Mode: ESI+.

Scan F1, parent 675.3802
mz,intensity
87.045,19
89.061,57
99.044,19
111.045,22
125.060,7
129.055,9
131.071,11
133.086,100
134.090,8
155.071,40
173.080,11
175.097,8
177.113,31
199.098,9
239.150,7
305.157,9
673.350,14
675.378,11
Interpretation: Composition C30H59O16+; not identified further. Another ion of the same compound would help confirm this. Elutes at 3.4 min.
Peak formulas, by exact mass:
- 87.045 = C4H7O2+
- 89.061 = C4H9O2+
- 99.044 = C5H7O2+
- 111.045 = C6H7O2+
- 125.060 = C7H9O2+
- 129.055 = C6H9O3+
- 131.071 = C6H11O3+
- 133.086 = C6H13O3+
- 155.071 = C8H11O3+
- 173.080 = C8H13O4+
- 175.097 = C8H15O4+
- 177.113 = C8H17O4+
- 199.098 = C10H15O4+
- 239.150 = C10H23O6+
- 675.378 = C30H59O16+ precursor

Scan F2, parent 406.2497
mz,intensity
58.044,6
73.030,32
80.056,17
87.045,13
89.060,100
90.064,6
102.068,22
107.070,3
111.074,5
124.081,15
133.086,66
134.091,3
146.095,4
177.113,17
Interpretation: No annotation. Elutes at 3.7 min.

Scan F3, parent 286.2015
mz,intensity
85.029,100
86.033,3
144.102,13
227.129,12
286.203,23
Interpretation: Composition C15H28NO4+; not identified further. Elutes at 3.8 min.
Peak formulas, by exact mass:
- 85.029 = C4H5O2+
- 144.102 = C7H14NO2+
- 227.129 = C12H19O4+ loss of C3H9N
- 286.203 = C15H28NO4+ precursor

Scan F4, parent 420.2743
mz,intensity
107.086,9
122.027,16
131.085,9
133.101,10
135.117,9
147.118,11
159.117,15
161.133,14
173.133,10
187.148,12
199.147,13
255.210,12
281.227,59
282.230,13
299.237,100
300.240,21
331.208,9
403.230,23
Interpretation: Composition C24H38NO5+; not identified further. Elutes at 4.0 min.
Structure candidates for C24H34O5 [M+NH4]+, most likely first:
- CC(=O)C1CCC2C3CC=C4CC(OC(=O)CC(=O)O)CCC4(C)C3CCC12C 0.42
- not listed 0.58
Peak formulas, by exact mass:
- 107.086 = C8H11+
- 131.085 = C10H11+
- 133.101 = C10H13+
- 135.117 = C10H15+
- 147.118 = C11H15+
- 159.117 = C12H15+
- 161.133 = C12H17+
- 173.133 = C13H17+
- 187.148 = C14H19+
- 255.210 = C19H27+
- 281.227 = C21H29+
- 299.237 = C21H31O+

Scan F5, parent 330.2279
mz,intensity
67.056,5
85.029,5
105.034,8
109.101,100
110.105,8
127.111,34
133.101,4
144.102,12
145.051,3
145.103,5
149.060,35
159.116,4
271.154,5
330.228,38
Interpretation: Composition C17H32NO5+; not identified further. Elutes at 4.0 min.
Peak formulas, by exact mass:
- 85.029 = C4H5O2+
- 105.034 = C7H5O+
- 109.101 = C8H13+
- 127.111 = C8H15O+
- 144.102 = C7H14NO2+
- 149.060 = C9H9O2+
- 271.154 = C14H23O5+ loss of C3H9N
- 330.228 = C17H32NO5+ precursor

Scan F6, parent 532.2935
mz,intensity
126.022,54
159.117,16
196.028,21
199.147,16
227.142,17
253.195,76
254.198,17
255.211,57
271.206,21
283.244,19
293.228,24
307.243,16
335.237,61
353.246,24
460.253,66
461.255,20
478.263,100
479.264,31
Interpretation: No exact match. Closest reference: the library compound, CC(CCC(O)C(C)C(=O)NCCS(=O)(=O)O)C1CCC2C3C(O)CC4CC(O)CCC4(C)C3CC(O)C12C ([M+H]+ 574.3408), shifted by -42.0470 (-C3H6). That gives C26H45NO8S ([M+H]+). Treat the relationship as a lead only. Elutes at 4.1 min.
Peak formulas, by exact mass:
- 126.022 = C2H8NO3S+
- 159.117 = C12H15+
- 199.147 = C15H19+
- 253.195 = C19H25+
- 255.211 = C19H27+
- 307.243 = C23H31+
- 335.237 = C24H31O+
- 460.253 = C26H38NO4S+ loss of H8O4
- 478.263 = C26H40NO5S+ loss of 3 H2O

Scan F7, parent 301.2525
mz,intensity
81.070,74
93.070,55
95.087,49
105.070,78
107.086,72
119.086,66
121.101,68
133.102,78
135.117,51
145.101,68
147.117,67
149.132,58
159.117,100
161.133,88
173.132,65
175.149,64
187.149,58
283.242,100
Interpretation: Composition C21H33O+; not identified further. Elutes at 4.1 min.
Peak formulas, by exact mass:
- 81.070 = C6H9+
- 93.070 = C7H9+
- 95.087 = C7H11+
- 105.070 = C8H9+
- 107.086 = C8H11+
- 119.086 = C9H11+
- 121.101 = C9H13+
- 133.102 = C10H13+
- 135.117 = C10H15+
- 145.101 = C11H13+
- 147.117 = C11H15+
- 149.132 = C11H17+
- 159.117 = C12H15+
- 161.133 = C12H17+
- 173.132 = C13H17+
- 175.149 = C13H19+
- 187.149 = C14H19+
- 283.242 = C21H31+ loss of H2O

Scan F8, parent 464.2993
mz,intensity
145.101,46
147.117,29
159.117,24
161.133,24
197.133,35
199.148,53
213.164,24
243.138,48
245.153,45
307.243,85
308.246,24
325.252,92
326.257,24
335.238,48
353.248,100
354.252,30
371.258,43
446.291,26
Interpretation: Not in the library, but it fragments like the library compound (CC(CCC(=O)OCCN)C1CCC2C3C(O)CC4CC(O)CCC4(C)C3CC(=O)C12C) offset by +13.9793 = +O -H2. Formula C26H41NO6, [M+H]+. The link is tentative. Elutes at 4.2 min.
Peak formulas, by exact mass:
- 147.117 = C11H15+
- 159.117 = C12H15+
- 161.133 = C12H17+
- 197.133 = C15H17+
- 199.148 = C15H19+
- 213.164 = C16H21+
- 243.138 = C16H19O2+
- 245.153 = C16H21O2+
- 307.243 = C23H31+
- 325.252 = C23H33O+
- 335.238 = C24H31O+
- 353.248 = C24H33O2+
- 371.258 = C24H35O3+ loss of C2H7NO3
- 446.291 = C26H40NO5+ loss of H2O

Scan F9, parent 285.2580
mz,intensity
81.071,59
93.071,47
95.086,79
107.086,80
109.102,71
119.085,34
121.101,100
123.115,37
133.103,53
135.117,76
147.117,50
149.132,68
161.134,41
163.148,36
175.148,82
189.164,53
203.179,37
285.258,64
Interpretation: Composition C21H33+; not identified further. Elutes at 4.2 min.
Structure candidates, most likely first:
- pregnanediol, CC(O)C1CCC2C3CCC4CC(O)CCC4(C)C3CCC12C as [M+H-2H2O]+ 0.30
- C=C1CCC(=CC=C2CCCC3(C)C(C)CCC23)CC1C as [M+H]+ 0.06
- bolasterone m, CC1CC2CC(O)CCC2(C)C2CCC3(C)C(CCC3(C)O)C12 as [M+H-2H2O]+ 0.03
- not listed 0.61
Peak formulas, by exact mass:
- 81.071 = C6H9+
- 93.071 = C7H9+
- 95.086 = C7H11+
- 107.086 = C8H11+
- 109.102 = C8H13+
- 121.101 = C9H13+
- 135.117 = C10H15+
- 147.117 = C11H15+
- 149.132 = C11H17+
- 163.148 = C12H19+
- 175.148 = C13H19+
- 189.164 = C14H21+ loss of C7H12
- 203.179 = C15H23+ loss of C6H10
- 285.258 = C21H33+ precursor

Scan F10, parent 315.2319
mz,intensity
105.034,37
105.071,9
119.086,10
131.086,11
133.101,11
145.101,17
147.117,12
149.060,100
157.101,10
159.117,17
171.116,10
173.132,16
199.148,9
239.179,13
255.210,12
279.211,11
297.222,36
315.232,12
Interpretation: Best ion formula, uncertain: C21H31O2+. Elutes at 4.2 min.
Peak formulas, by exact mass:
- 105.034 = C7H5O+
- 105.071 = C8H9+
- 119.086 = C9H11+
- 131.086 = C10H11+
- 133.101 = C10H13+
- 145.101 = C11H13+
- 147.117 = C11H15+
- 149.060 = C9H9O2+
- 157.101 = C12H13+
- 159.117 = C12H15+
- 171.116 = C13H15+
- 173.132 = C13H17+
- 199.148 = C15H19+
- 239.179 = C18H23+ loss of C3H8O2
- 255.210 = C19H27+ loss of C2H4O2
- 279.211 = C21H27+ loss of 2 H2O
- 297.222 = C21H29O+ loss of H2O
- 315.232 = C21H31O2+ precursor

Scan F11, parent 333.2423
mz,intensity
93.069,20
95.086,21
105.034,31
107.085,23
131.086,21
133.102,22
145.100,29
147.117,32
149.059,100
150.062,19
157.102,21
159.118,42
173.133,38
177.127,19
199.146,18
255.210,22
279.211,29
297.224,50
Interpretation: Composition C21H33O3+; not identified further. Elutes at 4.3 min.
Structure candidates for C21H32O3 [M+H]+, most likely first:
- 5beta-dihydrodeoxycorticosterone, CC12CCC(=O)CC1CCC1C2CCC2(C)C(C(=O)CO)CCC12 0.20
- 17alpha-hydroxypregnenolone, CC(=O)C1(O)CCC2C3CC=C4CC(O)CCC4(C)C3CCC21C 0.10
- Alfaxalone, CC(=O)C1CCC2C3CCC4CC(O)CCC4(C)C3C(=O)CC12C 0.07
- CC(=O)C12OC1CC1C3CCC4CC(O)CCC4(C)C3CCC12C 0.06
- CC(=O)C1CCC2C3CC(O)C4CC(O)CCC4(C)C3=CCC12C 0.04
- not listed 0.53
Peak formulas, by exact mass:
- 93.069 = C7H9+
- 95.086 = C7H11+
- 105.034 = C7H5O+
- 107.085 = C8H11+
- 131.086 = C10H11+
- 133.102 = C10H13+
- 147.117 = C11H15+
- 149.059 = C9H9O2+
- 157.102 = C12H13+
- 159.118 = C12H15+
- 173.133 = C13H17+
- 177.127 = C12H17O+
- 279.211 = C21H27+ loss of 3 H2O

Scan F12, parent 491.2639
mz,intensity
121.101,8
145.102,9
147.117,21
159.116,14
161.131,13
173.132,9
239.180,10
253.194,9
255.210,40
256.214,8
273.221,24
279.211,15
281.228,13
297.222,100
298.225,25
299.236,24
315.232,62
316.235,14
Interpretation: Composition C27H39O8+; not identified further. Likely class: Steroids and steroid derivatives. Elutes at 4.6 min.
Peak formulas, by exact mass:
- 121.101 = C9H13+
- 145.102 = C11H13+
- 147.117 = C11H15+
- 159.116 = C12H15+
- 173.132 = C13H17+
- 239.180 = C18H23+
- 255.210 = C19H27+
- 273.221 = C19H29O+
- 279.211 = C21H27+
- 281.228 = C21H29+
- 297.222 = C21H29O+
- 315.232 = C21H31O2+

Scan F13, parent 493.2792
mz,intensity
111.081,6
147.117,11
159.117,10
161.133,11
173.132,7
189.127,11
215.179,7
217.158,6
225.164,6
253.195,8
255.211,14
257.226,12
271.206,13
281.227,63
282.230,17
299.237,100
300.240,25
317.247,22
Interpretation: Best ion formula, uncertain: C27H41O8+. Likely class: Steroids and steroid derivatives. Elutes at 4.6 min.
Structure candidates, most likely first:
- CC(=O)C1CCC2C3CC=C4CC(OC5OC(C(=O)O)C(O)C(O)C5O)CCC4(C)C3CCC12C as [M+H]+ (in silico) 0.09
- 17alpha-hydroxypregnanolone glucuronide, CC(=O)C1(O)CCC2C3CCC4CC(OC5OC(C(=O)O)C(O)C(O)C5O)CCC4(C)C3CCC21C as [M+H-H2O]+ 0.03
- not listed 0.88
Peak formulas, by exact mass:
- 111.081 = C7H11O+
- 147.117 = C11H15+
- 159.117 = C12H15+
- 161.133 = C12H17+
- 173.132 = C13H17+
- 189.127 = C13H17O+
- 215.179 = C16H23+
- 225.164 = C17H21+
- 253.195 = C19H25+
- 255.211 = C19H27+
- 257.226 = C19H29+
- 271.206 = C19H27O+
- 281.227 = C21H29+
- 299.237 = C21H31O+
- 317.247 = C21H33O2+

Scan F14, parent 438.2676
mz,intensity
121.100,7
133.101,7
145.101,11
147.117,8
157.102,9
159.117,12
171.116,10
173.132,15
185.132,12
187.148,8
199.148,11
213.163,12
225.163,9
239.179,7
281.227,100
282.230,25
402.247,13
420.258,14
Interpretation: C24H40NO4S+; most likely C24H39NO4S as [M+H]+. No structure assigned. Likely class: Steroids and steroid derivatives. Elutes at 4.7 min.
Peak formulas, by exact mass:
- 133.101 = C10H13+
- 145.101 = C11H13+
- 147.117 = C11H15+
- 157.102 = C12H13+
- 159.117 = C12H15+
- 171.116 = C13H15+
- 173.132 = C13H17+
- 185.132 = C14H17+
- 187.148 = C14H19+
- 199.148 = C15H19+
- 225.163 = C17H21+
- 239.179 = C18H23+
- 281.227 = C21H29+
- 402.247 = C24H36NO2S+ loss of 2 H2O
- 420.258 = C24H38NO3S+ loss of H2O

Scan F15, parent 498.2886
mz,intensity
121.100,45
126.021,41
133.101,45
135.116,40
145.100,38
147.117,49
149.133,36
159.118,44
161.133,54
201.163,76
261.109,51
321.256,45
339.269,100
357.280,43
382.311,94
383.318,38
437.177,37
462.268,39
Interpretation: Composition C26H44NO6S+; not identified further. Likely class: Steroids and steroid derivatives. Elutes at 4.8 min.
Peak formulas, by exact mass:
- 121.100 = C9H13+
- 126.021 = C2H8NO3S+
- 133.101 = C10H13+
- 135.116 = C10H15+
- 145.100 = C11H13+
- 147.117 = C11H15+
- 149.133 = C11H17+
- 159.118 = C12H15+
- 161.133 = C12H17+
- 201.163 = C15H21+
- 339.269 = C24H35O+
- 357.280 = C24H37O2+
- 462.268 = C26H40NO4S+ loss of 2 H2O

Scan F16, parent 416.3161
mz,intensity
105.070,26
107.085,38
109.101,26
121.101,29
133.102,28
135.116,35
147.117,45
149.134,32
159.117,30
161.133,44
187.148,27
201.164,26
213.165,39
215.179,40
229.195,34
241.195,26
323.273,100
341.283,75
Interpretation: Composition C26H42NO3+; not identified further. Likely class: Steroids and steroid derivatives. Elutes at 5.1 min.
Peak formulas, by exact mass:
- 105.070 = C8H9+
- 107.085 = C8H11+
- 109.101 = C8H13+
- 121.101 = C9H13+
- 133.102 = C10H13+
- 135.116 = C10H15+
- 147.117 = C11H15+
- 149.134 = C11H17+
- 159.117 = C12H15+
- 161.133 = C12H17+
- 187.148 = C14H19+
- 201.164 = C15H21+
- 213.165 = C16H21+
- 215.179 = C16H23+
- 229.195 = C17H25+
- 241.195 = C18H25+
- 323.273 = C24H35+ loss of C2H7NO3
- 341.283 = C24H37O+ loss of C2H5NO2

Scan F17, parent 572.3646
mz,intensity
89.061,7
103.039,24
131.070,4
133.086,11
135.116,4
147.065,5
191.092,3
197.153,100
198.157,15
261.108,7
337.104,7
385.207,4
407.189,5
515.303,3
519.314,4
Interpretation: C26H54NO12+; most likely C26H50O12 as [M+NH4]+. No structure assigned. Elutes at 5.2 min.
Peak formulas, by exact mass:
- 89.061 = C4H9O2+
- 103.039 = C4H7O3+
- 133.086 = C6H13O3+
- 135.116 = C10H15+
- 147.065 = C6H11O4+
- 197.153 = C12H21O2+
- 385.207 = C16H33O10+

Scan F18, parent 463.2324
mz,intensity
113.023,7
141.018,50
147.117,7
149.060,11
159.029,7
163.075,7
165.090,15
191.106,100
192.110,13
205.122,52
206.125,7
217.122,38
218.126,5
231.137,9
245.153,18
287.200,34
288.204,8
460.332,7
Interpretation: Composition C25H35O8+; not identified further. Elutes at 5.5 min.
Peak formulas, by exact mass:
- 113.023 = C5H5O3+
- 141.018 = C6H5O4+
- 147.117 = C11H15+
- 149.060 = C9H9O2+
- 159.029 = C6H7O5+
- 163.075 = C10H11O2+
- 165.090 = C10H13O2+
- 191.106 = C12H15O2+
- 217.122 = C14H17O2+
- 287.200 = C19H27O2+

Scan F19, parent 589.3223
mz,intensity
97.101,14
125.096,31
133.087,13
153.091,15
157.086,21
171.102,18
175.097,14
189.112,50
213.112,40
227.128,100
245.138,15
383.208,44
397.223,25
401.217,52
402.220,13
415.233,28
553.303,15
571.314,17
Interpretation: Composition C29H49O12+; not identified further. Likely class: Glycerolipids. Elutes at 5.7 min.
Peak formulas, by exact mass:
- 97.101 = C7H13+
- 125.096 = C8H13O+
- 133.087 = C6H13O3+
- 153.091 = C9H13O2+
- 157.086 = C8H13O3+
- 171.102 = C9H15O3+
- 175.097 = C8H15O4+
- 189.112 = C9H17O4+
- 213.112 = C11H17O4+
- 227.128 = C12H19O4+
- 245.138 = C12H21O5+
- 383.208 = C20H31O7+
- 397.223 = C21H33O7+
- 401.217 = C20H33O8+
- 415.233 = C21H35O8+
- 553.303 = C29H45O10+ loss of 2 H2O

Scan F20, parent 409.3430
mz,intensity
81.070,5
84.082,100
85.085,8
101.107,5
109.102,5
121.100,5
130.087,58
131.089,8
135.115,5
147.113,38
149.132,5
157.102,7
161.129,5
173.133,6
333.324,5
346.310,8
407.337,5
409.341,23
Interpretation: Lipid FA 18:2 amide of lysine (C24H44N2O3, [M+H]+), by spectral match. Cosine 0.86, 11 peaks. Elutes at 6.3 min.
Peak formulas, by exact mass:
- 81.070 = C6H9+
- 84.082 = C5H10N+
- 101.107 = C5H13N2+
- 130.087 = C6H12NO2+
- 147.113 = C6H15N2O2+
- 346.310 = C23H40NO+ loss of CH5NO2

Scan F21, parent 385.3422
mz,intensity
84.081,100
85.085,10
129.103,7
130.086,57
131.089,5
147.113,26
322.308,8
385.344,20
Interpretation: [M+H]+ of Lys-C16:0 (C22H44N2O3); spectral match. CCCCCCCCCCCCCCCC(=O)NC(CCCCN)C(=O)O Chain, branch and double-bond positions are not determined. (Organic acids and derivatives / Carboxylic acids and derivatives). Elutes at 6.5 min.
Peak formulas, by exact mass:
- 84.081 = C5H10N+
- 130.086 = C6H12NO2+
- 147.113 = C6H15N2O2+
- 385.344 = C22H45N2O3+ precursor

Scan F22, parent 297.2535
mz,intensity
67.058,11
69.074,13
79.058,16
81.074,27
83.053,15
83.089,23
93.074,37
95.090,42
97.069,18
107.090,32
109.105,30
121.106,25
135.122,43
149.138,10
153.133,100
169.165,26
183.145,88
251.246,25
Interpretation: Not annotated. Elutes at 7.1 min.

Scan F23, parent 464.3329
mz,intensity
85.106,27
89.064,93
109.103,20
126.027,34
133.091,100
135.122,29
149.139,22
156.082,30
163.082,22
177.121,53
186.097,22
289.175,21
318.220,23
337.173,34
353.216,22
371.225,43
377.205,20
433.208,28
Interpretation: No confident match or formula. Elutes at 7.2 min.

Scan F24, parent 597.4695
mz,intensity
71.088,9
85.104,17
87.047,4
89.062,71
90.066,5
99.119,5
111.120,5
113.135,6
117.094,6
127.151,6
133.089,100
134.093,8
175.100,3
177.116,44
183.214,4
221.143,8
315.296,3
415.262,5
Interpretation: Unassigned. Elutes at 7.3 min.

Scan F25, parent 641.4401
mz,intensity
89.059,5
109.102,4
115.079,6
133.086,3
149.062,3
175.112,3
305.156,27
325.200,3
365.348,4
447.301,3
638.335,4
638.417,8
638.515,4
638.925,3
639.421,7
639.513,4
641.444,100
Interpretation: No annotation. Elutes at 8.7 min.

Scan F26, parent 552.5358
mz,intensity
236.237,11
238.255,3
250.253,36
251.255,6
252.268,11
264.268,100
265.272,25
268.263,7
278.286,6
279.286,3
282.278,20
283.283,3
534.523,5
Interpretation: Level 3: Cer 35:1;O2 | C35H69NO3 | [M+H]+. Elutes at 11.2 min.
Peak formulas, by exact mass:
- 236.237 = C16H30N+
- 250.253 = C17H32N+
- 264.268 = C18H34N+

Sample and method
Organism: Homo sapiens
Instrument: maXis
Preparation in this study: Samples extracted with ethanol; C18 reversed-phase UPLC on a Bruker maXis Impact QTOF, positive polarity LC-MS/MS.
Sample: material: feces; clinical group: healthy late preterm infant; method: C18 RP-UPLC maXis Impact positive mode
